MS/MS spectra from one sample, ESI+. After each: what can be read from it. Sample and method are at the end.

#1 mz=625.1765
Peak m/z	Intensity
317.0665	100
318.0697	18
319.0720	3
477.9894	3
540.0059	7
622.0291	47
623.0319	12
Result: Composition C28H33O16+; not identified further. Retention time: 213 s.
Peak assignments: 317.0665 = C16H13O7+

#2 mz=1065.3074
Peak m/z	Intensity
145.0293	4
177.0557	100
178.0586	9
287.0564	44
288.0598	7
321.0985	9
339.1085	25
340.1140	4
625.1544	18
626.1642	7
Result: Ion C48H57O27+, likely [M+H]+ of C48H56O27; structure open. Retention time: 215 s.
Peak assignments: 177.0557 = C10H9O3+ | 287.0564 = C15H11O6+ | 321.0985 = C16H17O7+ | 339.1085 = C16H19O8+

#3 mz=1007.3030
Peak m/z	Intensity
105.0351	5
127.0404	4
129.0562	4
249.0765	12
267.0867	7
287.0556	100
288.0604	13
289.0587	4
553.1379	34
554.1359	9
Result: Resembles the [M+H]+ spectrum of a known compound (CC1OC(OCC2OC(Oc3c(-c4ccc(O)cc4)oc4cc(OC5OC(CO)C(O)C(O)C5OC5OC(C)C(O)C(O)C5O)cc(O)c4c3=O)C(O)C(O)C2O)C(O)C(O)C1O, m/z 903.2765); the precursor differs by +C7H4O. Likely C46H54O25, observed as [M+H]+. The formula is firmer than the structure. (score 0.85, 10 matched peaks). Retention time: 215 s.
Peak assignments: 129.0562 = C6H9O3+ | 287.0556 = C15H11O6+

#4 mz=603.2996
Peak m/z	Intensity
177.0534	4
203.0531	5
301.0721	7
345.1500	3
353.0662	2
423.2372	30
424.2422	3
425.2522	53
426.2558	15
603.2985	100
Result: Ion C27H48NaO13+, likely [M+Na]+ of C27H48O13; structure open. Retention time: 217 s.
Candidates for C27H48O13 [M+Na]+, with the chance of each: C=CC(C)(CCC=C(C)CCC(OC1OC(CO)C(O)C(O)C1O)C(C)(C)O)OC1OC(CO)C(O)C(O)C1O (in silico): 0.13 | C=CC(C)(CCC=C(C)CCC(O)C(C)(C)OC1OC(CO)C(O)C(O)C1O)OC1OC(CO)C(O)C(O)C1O (in silico): 0.05 | none of these: 0.82
Peak assignments: 177.0534 = C8H10NaO3+ | 203.0531 = C6H12NaO6+ | 301.0721 = C16H13O6+ | 423.2372 = C21H36NaO7+ (loss of C6H12O6) | 425.2522 = C21H38NaO7+ (loss of C6H10O6) | 603.2985 = precursor

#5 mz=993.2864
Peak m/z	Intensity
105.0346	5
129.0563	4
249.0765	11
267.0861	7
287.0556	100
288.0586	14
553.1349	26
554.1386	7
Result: Ion C45H53O25+, likely [M+H]+ of C45H52O25; structure open. Class: Flavonoids. Retention time: 218 s.
Peak assignments: 105.0346 = C7H5O+ | 249.0765 = C13H13O5+ | 287.0556 = C15H11O6+ | 553.1349 = C28H25O12+

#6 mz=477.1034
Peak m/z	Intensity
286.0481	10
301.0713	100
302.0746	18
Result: Composition C22H21O12+; not identified further. Class: Flavonoids. Retention time: 223 s.
Peak assignments: 286.0481 = C15H10O6+• | 301.0713 = C16H13O6+ (loss of C6H8O6)

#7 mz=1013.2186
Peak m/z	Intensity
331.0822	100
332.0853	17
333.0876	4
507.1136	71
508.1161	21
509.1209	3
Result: Composition C46H45O26+; not identified further. Retention time: 225 s.
Peak assignments: 331.0822 = C17H15O7+

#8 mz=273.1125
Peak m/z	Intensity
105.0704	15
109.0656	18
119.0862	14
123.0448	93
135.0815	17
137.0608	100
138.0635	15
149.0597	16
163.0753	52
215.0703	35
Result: Composition C16H17O4+; not identified further. Class: Isoflavonoids. Retention time: 241 s.
Peak assignments: 105.0704 = C8H9+ (loss of C8H8O4) | 109.0656 = C7H9O+ (loss of C9H8O3) | 119.0862 = C9H11+ (loss of C7H6O4) | 123.0448 = C7H7O2+ (loss of C9H10O2) | 135.0815 = C9H11O+ (loss of C7H6O3) | 137.0608 = C8H9O2+ (loss of C8H8O2) | 149.0597 = C9H9O2+ (loss of C7H8O2) | 215.0703 = C13H11O3+ (loss of C3H6O)

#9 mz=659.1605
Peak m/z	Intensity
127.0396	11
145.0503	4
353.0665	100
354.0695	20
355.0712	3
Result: [M+H]+ of Rutarensin (C31H30O16); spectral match. COc1cc2cc(Oc3ccc4ccc(=O)oc4c3)c(=O)oc2cc1OC1OC(COC(=O)CC(C)(O)CC(=O)O)C(O)C(O)C1O Regioisomers cannot be ruled out by MS2. Retention time: 246 s.
Peak assignments: 127.0396 = C6H7O3+ | 145.0503 = C6H9O4+ | 353.0665 = C19H13O7+

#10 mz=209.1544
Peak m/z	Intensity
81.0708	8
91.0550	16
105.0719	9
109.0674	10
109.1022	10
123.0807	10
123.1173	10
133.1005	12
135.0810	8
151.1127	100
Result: Composition C13H21O2+; not identified further. Retention time: 253 s.
Peak assignments: 81.0708 = C6H9+ (loss of C7H12O2) | 91.0550 = C7H7+ (loss of C6H14O2) | 109.1022 = C8H13+ (loss of C5H8O2) | 123.0807 = C8H11O+ (loss of C5H10O) | 123.1173 = C9H15+ (loss of C4H6O2) | 135.0810 = C9H11O+ (loss of C4H10O) | 151.1127 = C10H15O+ (loss of C3H6O)

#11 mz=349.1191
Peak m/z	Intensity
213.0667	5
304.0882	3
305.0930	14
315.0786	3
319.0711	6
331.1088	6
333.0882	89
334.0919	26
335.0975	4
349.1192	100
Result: Ion C20H17N2O4+, likely [M+H]+ of C20H16N2O4; structure open. Retention time: 259 s.
Peak assignments: 213.0667 = C12H9N2O2+ (loss of C8H8O2) | 305.0930 = C18H13N2O3+ (loss of C2H4O) | 331.1088 = C20H15N2O3+ (loss of H2O) | 333.0882 = C19H13N2O4+ (loss of CH4) | 349.1192 = precursor

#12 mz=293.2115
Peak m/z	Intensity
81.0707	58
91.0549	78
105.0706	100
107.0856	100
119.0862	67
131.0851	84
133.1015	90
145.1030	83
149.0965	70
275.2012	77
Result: Composition C18H29O3+; not identified further. Retention time: 269 s.
Peak assignments: 81.0707 = C6H9+ | 91.0549 = C7H7+ | 105.0706 = C8H9+ (loss of C10H20O3) | 107.0856 = C8H11+ (loss of C10H18O3) | 119.0862 = C9H11+ (loss of C9H18O3) | 133.1015 = C10H13+ (loss of C8H16O3) | 145.1030 = C11H13+ (loss of C7H16O3) | 149.0965 = C10H13O+ (loss of C8H16O2) | 275.2012 = C18H27O2+ (loss of H2O)

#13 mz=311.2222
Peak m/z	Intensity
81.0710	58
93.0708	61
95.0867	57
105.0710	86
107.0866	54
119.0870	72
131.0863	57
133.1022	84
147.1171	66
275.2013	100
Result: Composition C18H31O4+; not identified further. Retention time: 270 s.
Peak assignments: 81.0710 = C6H9+ | 93.0708 = C7H9+ | 95.0867 = C7H11+ | 105.0710 = C8H9+ | 107.0866 = C8H11+ | 119.0870 = C9H11+ (loss of C9H20O4) | 131.0863 = C10H11+ (loss of C8H20O4) | 133.1022 = C10H13+ (loss of C8H18O4) | 147.1171 = C11H15+ (loss of C7H16O4) | 275.2013 = C18H27O2+ (loss of 2 H2O)

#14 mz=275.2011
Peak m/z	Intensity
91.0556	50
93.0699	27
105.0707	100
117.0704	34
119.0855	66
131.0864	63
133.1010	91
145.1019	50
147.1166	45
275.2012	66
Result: Composition C18H27O2+; not identified further. Possibly formed in the source. Retention time: 271 s.
Peak assignments: 91.0556 = C7H7+ (loss of C11H20O2) | 93.0699 = C7H9+ (loss of C11H18O2) | 105.0707 = C8H9+ (loss of C10H18O2) | 117.0704 = C9H9+ (loss of C9H18O2) | 119.0855 = C9H11+ (loss of C9H16O2) | 131.0864 = C10H11+ (loss of C8H16O2) | 133.1010 = C10H13+ (loss of C8H14O2) | 145.1019 = C11H13+ (loss of C7H14O2) | 275.2012 = precursor

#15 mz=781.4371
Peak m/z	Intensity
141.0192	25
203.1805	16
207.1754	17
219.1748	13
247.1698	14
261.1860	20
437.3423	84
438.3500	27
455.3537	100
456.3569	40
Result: Ion C41H65O14+, likely [M+H]+ of C41H64O14; structure open. Retention time: 279 s.
Peak assignments: 141.0192 = C6H5O4+ | 203.1805 = C15H23+ | 207.1754 = C14H23O+ | 219.1748 = C15H23O+ | 247.1698 = C16H23O2+ | 261.1860 = C17H25O2+ | 437.3423 = C30H45O2+ | 438.3500 = C30H46O2+• | 455.3537 = C30H47O3+

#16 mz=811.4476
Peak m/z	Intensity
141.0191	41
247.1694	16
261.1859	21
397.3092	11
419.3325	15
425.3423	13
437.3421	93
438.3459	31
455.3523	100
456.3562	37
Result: Ion C42H67O15+, likely [M+H]+ of C42H66O15; structure open. Retention time: 280 s.
Candidates for C42H66O15 [M+H]+, with the chance of each: Azukisaponin III, CC1(C(=O)O)CCC2(C)CCC3(C)C(=CCC4C5(C)CCC(OC6OC(C(=O)O)C(O)C(O)C6OC6OC(CO)C(O)C(O)C6O)C(C)(CO)C5CCC43C)C2C1: 0.12 | none of these: 0.88
Peak assignments: 141.0191 = C6H5O4+ | 247.1694 = C16H23O2+ | 261.1859 = C17H25O2+ | 419.3325 = C30H43O+ | 425.3423 = C29H45O2+ | 437.3421 = C30H45O2+ | 455.3523 = C30H47O3+

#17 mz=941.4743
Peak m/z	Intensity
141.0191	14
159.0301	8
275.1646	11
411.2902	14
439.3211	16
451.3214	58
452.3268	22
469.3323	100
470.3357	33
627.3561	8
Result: Ion C47H73O19+, likely [M+H]+ of C47H72O19; structure open. Retention time: 285 s.
Candidates for C47H72O19 [M+H]+, with the chance of each: Melilotussaponin O2, CC1OC(OC2C(OC3C(OC4CCC5(C)C(CCC6(C)C5CC=C5C7CC(C)(C(=O)O)CC(=O)C7(C)CCC56C)C4(C)CO)OC(C(=O)O)C(O)C3O)OCC(O)C2O)C(O)C(O)C1O: 0.13 | none of these: 0.87
Peak assignments: 141.0191 = C6H5O4+ | 159.0301 = C6H7O5+ | 275.1646 = C17H23O3+ | 411.2902 = C27H39O3+ | 439.3211 = C29H43O3+ | 451.3214 = C30H43O3+ | 469.3323 = C30H45O4+ | 627.3561 = C36H51O9+

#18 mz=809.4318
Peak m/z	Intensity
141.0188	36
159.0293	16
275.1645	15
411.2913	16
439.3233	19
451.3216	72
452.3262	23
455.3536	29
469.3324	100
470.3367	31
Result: Ion C42H65O15+, likely [M+H]+ of C42H64O15; structure open. Retention time: 286 s.
Peak assignments: 141.0188 = C6H5O4+ | 159.0293 = C6H7O5+ | 275.1645 = C17H23O3+ | 411.2913 = C27H39O3+ | 439.3233 = C29H43O3+ | 451.3216 = C30H43O3+ | 455.3536 = C30H47O3+ | 469.3324 = C30H45O4+

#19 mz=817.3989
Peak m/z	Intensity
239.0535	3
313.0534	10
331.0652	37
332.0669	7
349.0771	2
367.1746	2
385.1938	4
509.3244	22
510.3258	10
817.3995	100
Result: Ion C41H62NaO15+, likely [M+Na]+ of C41H62O15; structure open. Retention time: 289 s.
Candidates for C41H62O15 [M+Na]+, with the chance of each: CC1(C(=O)O)CCC2(C)CCC3(C)C(=CC(=O)C4C5(C)CCC(OC6OC(C(=O)O)C(O)C(O)C6OC6OCC(O)C(O)C6O)C(C)(CO)C5CCC43C)C2C1: 0.07 | Cloversaponin V, CC1(C(=O)O)CC(=O)C2(C)CCC3(C)C(=CCC4C5(C)CCC(OC6OC(C(=O)O)C(O)C(O)C6OC6OCC(O)C(O)C6O)C(C)(CO)C5CCC43C)C2C1: 0.07 | none of these: 0.86
Peak assignments: 239.0535 = C9H12NaO6+ | 331.0652 = C11H16NaO10+ | 367.1746 = C17H28NaO7+ | 509.3244 = C30H46NaO5+ | 817.3995 = precursor

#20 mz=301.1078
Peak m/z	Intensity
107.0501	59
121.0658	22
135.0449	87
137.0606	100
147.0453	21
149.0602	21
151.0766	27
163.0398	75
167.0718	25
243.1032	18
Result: Ion C17H17O5+, likely [M+H]+ of C17H16O5; structure open. Class: Isoflavonoids. Retention time: 298 s.
Candidates for C17H16O5 [M+H]+, with the chance of each: COc1ccc(C2COc3cc(O)ccc3C2=O)c(OC)c1: 0.11 | none of these: 0.89
Peak assignments: 107.0501 = C7H7O+ (loss of C10H10O4) | 121.0658 = C8H9O+ (loss of C9H8O4) | 135.0449 = C8H7O2+ (loss of C9H10O3) | 137.0606 = C8H9O2+ (loss of C9H8O3) | 147.0453 = C9H7O2+ (loss of C8H10O3) | 149.0602 = C9H9O2+ (loss of C8H8O3) | 151.0766 = C9H11O2+ (loss of C8H6O3) | 163.0398 = C9H7O3+ (loss of C8H10O2) | 167.0718 = C9H11O3+ (loss of C8H6O2) | 243.1032 = C15H15O3+ (loss of C2H2O2)

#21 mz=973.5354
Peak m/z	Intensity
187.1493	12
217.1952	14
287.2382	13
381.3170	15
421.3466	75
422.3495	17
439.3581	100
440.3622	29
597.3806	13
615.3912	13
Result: Ion C49H81O19+, likely [M+H]+ of C49H80O19; structure open. Retention time: 300 s.
Peak assignments: 187.1493 = C14H19+ | 217.1952 = C16H25+ | 287.2382 = C20H31O+ | 381.3170 = C27H41O+ | 421.3466 = C30H45O+ | 439.3581 = C30H47O2+ | 597.3806 = C36H53O7+ | 615.3912 = C36H55O8+

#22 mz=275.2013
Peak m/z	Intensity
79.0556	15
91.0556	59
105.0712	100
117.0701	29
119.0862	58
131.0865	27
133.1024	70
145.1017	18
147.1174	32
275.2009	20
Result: Composition C18H27O2+; not identified further. Retention time: 302 s.
Peak assignments: 79.0556 = C6H7+ (loss of C12H20O2) | 91.0556 = C7H7+ (loss of C11H20O2) | 105.0712 = C8H9+ (loss of C10H18O2) | 117.0701 = C9H9+ (loss of C9H18O2) | 119.0862 = C9H11+ (loss of C9H16O2) | 131.0865 = C10H11+ (loss of C8H16O2) | 133.1024 = C10H13+ (loss of C8H14O2) | 145.1017 = C11H13+ (loss of C7H14O2) | 147.1174 = C11H15+ (loss of C7H12O2) | 275.2009 = precursor

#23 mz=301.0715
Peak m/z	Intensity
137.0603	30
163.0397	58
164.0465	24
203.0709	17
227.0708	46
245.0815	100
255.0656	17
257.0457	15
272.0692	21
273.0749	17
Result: Composition C16H13O6+; not identified further. Retention time: 303 s.
Peak assignments: 137.0603 = C8H9O2+ (loss of C8H4O4) | 163.0397 = C9H7O3+ (loss of C7H6O3) | 203.0709 = C12H11O3+ (loss of C4H2O3) | 227.0708 = C14H11O3+ (loss of C2H2O3) | 245.0815 = C14H13O4+ (loss of C2O2) | 255.0656 = C15H11O4+ (loss of CH2O2) | 257.0457 = C14H9O5+ (loss of C2H4O) | 272.0692 = C15H12O5+•

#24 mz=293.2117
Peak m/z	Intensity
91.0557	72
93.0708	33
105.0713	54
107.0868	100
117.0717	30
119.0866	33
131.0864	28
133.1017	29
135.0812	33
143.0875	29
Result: Ion C18H29O3+, likely [M+H]+ of C18H28O3; structure open. Retention time: 304 s.
Peak assignments: 91.0557 = C7H7+ | 93.0708 = C7H9+ | 105.0713 = C8H9+ (loss of C10H20O3) | 107.0868 = C8H11+ (loss of C10H18O3) | 119.0866 = C9H11+ (loss of C9H18O3) | 131.0864 = C10H11+ (loss of C8H18O3) | 133.1017 = C10H13+ (loss of C8H16O3) | 135.0812 = C9H11O+ (loss of C9H18O2)

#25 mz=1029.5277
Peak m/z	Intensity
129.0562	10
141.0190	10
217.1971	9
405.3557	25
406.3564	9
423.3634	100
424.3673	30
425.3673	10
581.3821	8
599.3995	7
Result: [M+H]+ of C51H80O21: Pisumsaponin I, CC1OC(OC2C(OC3C(OC4CCC5(C)C(CCC6(C)C5CC=C5C7CC(C)(C)CC(OC(=O)CC(=O)O)C7(C)CCC56C)C4(C)CO)OC(C(=O)O)C(O)C3O)OC(CO)C(O)C2O)C(O)C(O)C1O, or an isomer much like it. Class: Prenol lipids. Retention time: 307 s.
Candidates for C51H80O21 [M+H]+, with the chance of each: 3-(4'O-Malonyl)Rha(1-2)Gal(1-2)GluA-Soyasaponenol B( NMR), CC1OC(OC2C(OC3C(OC4CCC5(C)C(CCC6(C)C5CC=C5C7CC(C)(C)CC(O)C7(C)CCC56C)C4(C)CO)OC(C(=O)O)C(O)C3O)OC(CO)C(O)C2O)C(O)C(O)C1OC(=O)CC(=O)O: 0.30 | Pisumsaponin I, CC1OC(OC2C(OC3C(OC4CCC5(C)C(CCC6(C)C5CC=C5C7CC(C)(C)CC(OC(=O)CC(=O)O)C7(C)CCC56C)C4(C)CO)OC(C(=O)O)C(O)C3O)OC(CO)C(O)C2O)C(O)C(O)C1O: 0.15 | none of these: 0.55
Peak assignments: 129.0562 = C6H9O3+ | 141.0190 = C6H5O4+ | 217.1971 = C16H25+ | 405.3557 = C30H45+ | 423.3634 = C30H47O+ | 599.3995 = C36H55O7+

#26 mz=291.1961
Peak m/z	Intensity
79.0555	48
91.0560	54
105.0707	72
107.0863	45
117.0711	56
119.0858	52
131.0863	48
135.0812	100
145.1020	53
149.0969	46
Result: Composition C18H27O3+; not identified further. Retention time: 308 s.
Peak assignments: 79.0555 = C6H7+ | 105.0707 = C8H9+ (loss of C10H18O3) | 107.0863 = C8H11+ (loss of C10H16O3) | 117.0711 = C9H9+ (loss of C9H18O3) | 119.0858 = C9H11+ (loss of C9H16O3) | 131.0863 = C10H11+ (loss of C8H16O3) | 135.0812 = C9H11O+ (loss of C9H16O2) | 145.1020 = C11H13+ (loss of C7H14O3) | 149.0969 = C10H13O+ (loss of C8H14O2)

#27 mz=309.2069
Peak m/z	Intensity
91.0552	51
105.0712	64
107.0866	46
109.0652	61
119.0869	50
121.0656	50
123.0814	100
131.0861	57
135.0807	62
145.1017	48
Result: Level 3: related to the [M+H-H2O]+ ion of FA 18:4+1O, CCC=CCC1C(=O)C=CC1CCCCCCCC(=O)O, with +H2O2 (+34.0055 Da). That gives C18H29O4+. The scaffold is a hypothesis. Retention time: 309 s.
Peak assignments: 91.0552 = C7H7+ | 105.0712 = C8H9+ | 107.0866 = C8H11+ | 109.0652 = C7H9O+ | 119.0869 = C9H11+ (loss of C9H18O4) | 121.0656 = C8H9O+ (loss of C10H20O3) | 123.0814 = C8H11O+ (loss of C10H18O3) | 131.0861 = C10H11+ (loss of C8H18O4) | 135.0807 = C9H11O+ (loss of C9H18O3) | 145.1017 = C11H13+ (loss of C7H16O4)

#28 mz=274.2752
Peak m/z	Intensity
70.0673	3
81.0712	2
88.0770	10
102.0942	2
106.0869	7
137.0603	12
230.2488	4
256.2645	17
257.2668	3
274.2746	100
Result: Composition C16H36NO2+; not identified further. Retention time: 315 s.
Peak assignments: 81.0712 = C6H9+ (loss of C10H27NO2) | 230.2488 = C14H32NO+ (loss of C2H4O) | 256.2645 = C16H34NO+ (loss of H2O) | 274.2746 = precursor

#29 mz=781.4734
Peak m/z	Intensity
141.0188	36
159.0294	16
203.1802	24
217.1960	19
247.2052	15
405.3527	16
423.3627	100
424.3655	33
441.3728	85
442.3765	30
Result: Ion C42H69O13+, likely [M+H]+ of C42H68O13; structure open. Retention time: 317 s.
Peak assignments: 141.0188 = C6H5O4+ | 159.0294 = C6H7O5+ | 203.1802 = C15H23+ | 217.1960 = C16H25+ | 405.3527 = C30H45+ | 423.3627 = C30H47O+ | 441.3728 = C30H49O2+

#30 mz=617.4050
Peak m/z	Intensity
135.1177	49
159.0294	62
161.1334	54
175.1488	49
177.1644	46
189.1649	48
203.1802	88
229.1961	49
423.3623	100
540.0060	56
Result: Composition C36H57O8+; not identified further. Retention time: 324 s.
Candidates for C36H58O9 [M+H-H2O]+, with the chance of each: soyasapogenol B 3-O-beta-glucuronide, CC1(C)CC(O)C2(C)CCC3(C)C(=CCC4C5(C)CCC(OC6OC(C(=O)O)C(O)C(O)C6O)C(C)(CO)C5CCC43C)C2C1: 0.22 | none of these: 0.78
Peak assignments: 135.1177 = C10H15+ | 159.0294 = C6H7O5+ | 161.1334 = C12H17+ | 175.1488 = C13H19+ | 177.1644 = C13H21+ | 189.1649 = C14H21+ | 203.1802 = C15H23+ | 229.1961 = C17H25+ | 423.3623 = C30H47O+ (loss of C6H10O7)

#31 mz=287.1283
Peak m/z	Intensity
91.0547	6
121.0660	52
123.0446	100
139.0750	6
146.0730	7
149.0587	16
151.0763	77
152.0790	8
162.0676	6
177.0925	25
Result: Ion C17H19O4+, likely [M+H]+ of C17H18O4; structure open. Retention time: 336 s.
Candidates for C17H18O4 [M+H]+, with the chance of each: 3-(2,4-dimethoxyphenyl)chroman-7-ol, COc1ccc(C2COc3cc(O)ccc3C2)c(OC)c1: 0.40 | COc1ccc(C2Oc3ccc(O)cc3C2C)c(OC)c1: 0.05 | none of these: 0.55
Peak assignments: 91.0547 = C7H7+ (loss of C10H12O4) | 121.0660 = C8H9O+ (loss of C9H10O3) | 123.0446 = C7H7O2+ (loss of C10H12O2) | 151.0763 = C9H11O2+ (loss of C8H8O2) | 177.0925 = C11H13O2+ (loss of C6H6O2)

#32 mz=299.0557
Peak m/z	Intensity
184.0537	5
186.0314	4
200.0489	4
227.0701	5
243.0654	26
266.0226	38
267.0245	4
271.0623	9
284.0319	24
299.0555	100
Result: Ion C16H11O6+, likely [M+H]+ of C16H10O6; structure open. Retention time: 339 s.
Candidates for C16H10O6 [M+H]+, with the chance of each: 1,9-dihydroxy-3-methoxy-[1]benzofuro[3,2-c]chromen-6-one, COc1cc(O)c2c(c1)oc(=O)c1c3ccc(O)cc3oc21: 0.06 | 3,9-dihydroxy-4-methoxy-[1]benzofuro[3,2-c]chromen-6-one, COc1c(O)ccc2c1oc(=O)c1c3ccc(O)cc3oc21: 0.05 | 8,9-dihydroxy-10-methoxy-[1]benzofuro[3,2-c]chromen-6-one, COc1c(O)c(O)cc2c1oc1c3ccccc3oc(=O)c21: 0.04 | none of these: 0.85
Peak assignments: 184.0537 = C12H8O2+• | 243.0654 = C14H11O4+ (loss of C2O2) | 271.0623 = C15H11O5+ (loss of CO) | 284.0319 = C15H8O6+• | 299.0555 = precursor

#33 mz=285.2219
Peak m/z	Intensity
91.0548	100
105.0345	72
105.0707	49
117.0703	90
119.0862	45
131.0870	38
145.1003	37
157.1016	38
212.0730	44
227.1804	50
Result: Composition C20H29O+; not identified further. Retention time: 343 s.
Candidates for C20H28O [M+H]+, with the chance of each: Lynestrenol, C#CC1(O)CCC2C3CCC4=CCCCC4C3CCC21C: 0.28 | Cingestol, C#CC1(O)CCC2C3CC=C4CCCCC4C3CCC21C: 0.11 | Dehydroabietal, CC(C)c1ccc2c(c1)CCC1C(C)(C=O)CCCC21C: 0.10 | none of these: 0.51
Peak assignments: 91.0548 = C7H7+ (loss of C13H22O) | 105.0345 = C7H5O+ (loss of C13H24) | 105.0707 = C8H9+ (loss of C12H20O) | 117.0703 = C9H9+ (loss of C11H20O) | 119.0862 = C9H11+ (loss of C11H18O) | 131.0870 = C10H11+ (loss of C10H18O) | 157.1016 = C12H13+ (loss of C8H16O) | 227.1804 = C17H23+ (loss of C3H6O)

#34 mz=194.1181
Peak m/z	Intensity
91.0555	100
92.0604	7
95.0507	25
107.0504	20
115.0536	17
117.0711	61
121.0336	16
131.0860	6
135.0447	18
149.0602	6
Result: Composition C11H16NO2+; not identified further. Retention time: 343 s.
Peak assignments: 91.0555 = C7H7+ (loss of C4H9NO2) | 95.0507 = C6H7O+ (loss of C5H9NO) | 107.0504 = C7H7O+ (loss of C4H9NO) | 117.0711 = C9H9+ (loss of C2H7NO2) | 131.0860 = C10H11+ (loss of CH5NO2) | 135.0447 = C8H7O2+ (loss of C3H9N) | 149.0602 = C9H9O2+ (loss of C2H7N)

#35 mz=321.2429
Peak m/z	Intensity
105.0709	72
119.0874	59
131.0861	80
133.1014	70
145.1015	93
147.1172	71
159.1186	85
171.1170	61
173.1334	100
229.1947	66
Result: Composition C20H33O3+; not identified further. Retention time: 349 s.
Peak assignments: 105.0709 = C8H9+ | 131.0861 = C10H11+ (loss of C10H22O3) | 133.1014 = C10H13+ (loss of C10H20O3) | 145.1015 = C11H13+ (loss of C9H20O3) | 147.1172 = C11H15+ (loss of C9H18O3) | 159.1186 = C12H15+ (loss of C8H18O3) | 171.1170 = C13H15+ (loss of C7H18O3) | 173.1334 = C13H17+ (loss of C7H16O3)

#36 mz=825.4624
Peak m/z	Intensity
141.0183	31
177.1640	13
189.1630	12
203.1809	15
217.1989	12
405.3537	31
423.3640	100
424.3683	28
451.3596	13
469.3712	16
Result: Composition C43H69O15+; not identified further. Retention time: 363 s.
Peak assignments: 141.0183 = C6H5O4+ | 177.1640 = C13H21+ | 203.1809 = C15H23+ | 405.3537 = C30H45+ | 423.3640 = C30H47O+ | 451.3596 = C31H47O2+ | 469.3712 = C31H49O3+

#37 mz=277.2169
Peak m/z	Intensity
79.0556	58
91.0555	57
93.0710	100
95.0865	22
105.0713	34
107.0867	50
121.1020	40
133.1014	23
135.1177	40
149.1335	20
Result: Composition C18H29O2+; not identified further. Retention time: 368 s.
Peak assignments: 79.0556 = C6H7+ (loss of C12H22O2) | 91.0555 = C7H7+ (loss of C11H22O2) | 93.0710 = C7H9+ (loss of C11H20O2) | 95.0865 = C7H11+ (loss of C11H18O2) | 105.0713 = C8H9+ (loss of C10H20O2) | 107.0867 = C8H11+ (loss of C10H18O2) | 121.1020 = C9H13+ (loss of C9H16O2) | 133.1014 = C10H13+ (loss of C8H16O2) | 135.1177 = C10H15+ (loss of C8H14O2) | 149.1335 = C11H17+ (loss of C7H12O2)

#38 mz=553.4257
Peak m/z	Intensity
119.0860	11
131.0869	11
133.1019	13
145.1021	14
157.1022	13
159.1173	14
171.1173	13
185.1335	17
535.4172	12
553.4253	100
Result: Best ion formula, uncertain: C36H57O4+. Retention time: 369 s.
Peak assignments: 119.0860 = C9H11+ | 131.0869 = C10H11+ | 133.1019 = C10H13+ | 145.1021 = C11H13+ | 157.1022 = C12H13+ | 159.1173 = C12H15+ | 171.1173 = C13H15+ | 185.1335 = C14H17+ | 535.4172 = C36H55O3+ (loss of H2O) | 553.4253 = precursor

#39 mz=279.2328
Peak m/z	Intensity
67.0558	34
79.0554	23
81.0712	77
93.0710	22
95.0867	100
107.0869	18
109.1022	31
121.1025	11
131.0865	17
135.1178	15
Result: Composition C18H31O2+; not identified further. Class: Fatty Acyls. Retention time: 390 s.
Peak assignments: 79.0554 = C6H7+ | 81.0712 = C6H9+ (loss of C12H22O2) | 93.0710 = C7H9+ (loss of C11H22O2) | 95.0867 = C7H11+ (loss of C11H20O2) | 107.0869 = C8H11+ (loss of C10H20O2) | 109.1022 = C8H13+ (loss of C10H18O2) | 121.1025 = C9H13+ (loss of C9H18O2) | 131.0865 = C10H11+ (loss of C8H20O2) | 135.1178 = C10H15+ (loss of C8H16O2)

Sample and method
Source: Ceratotherium simum simum
MS platform: maXis
Study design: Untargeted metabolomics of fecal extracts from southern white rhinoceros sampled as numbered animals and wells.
Material: feces
Extract: methanol
Method: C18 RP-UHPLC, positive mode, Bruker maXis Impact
Dataset: SD Zoo - TheWilds - Maxis
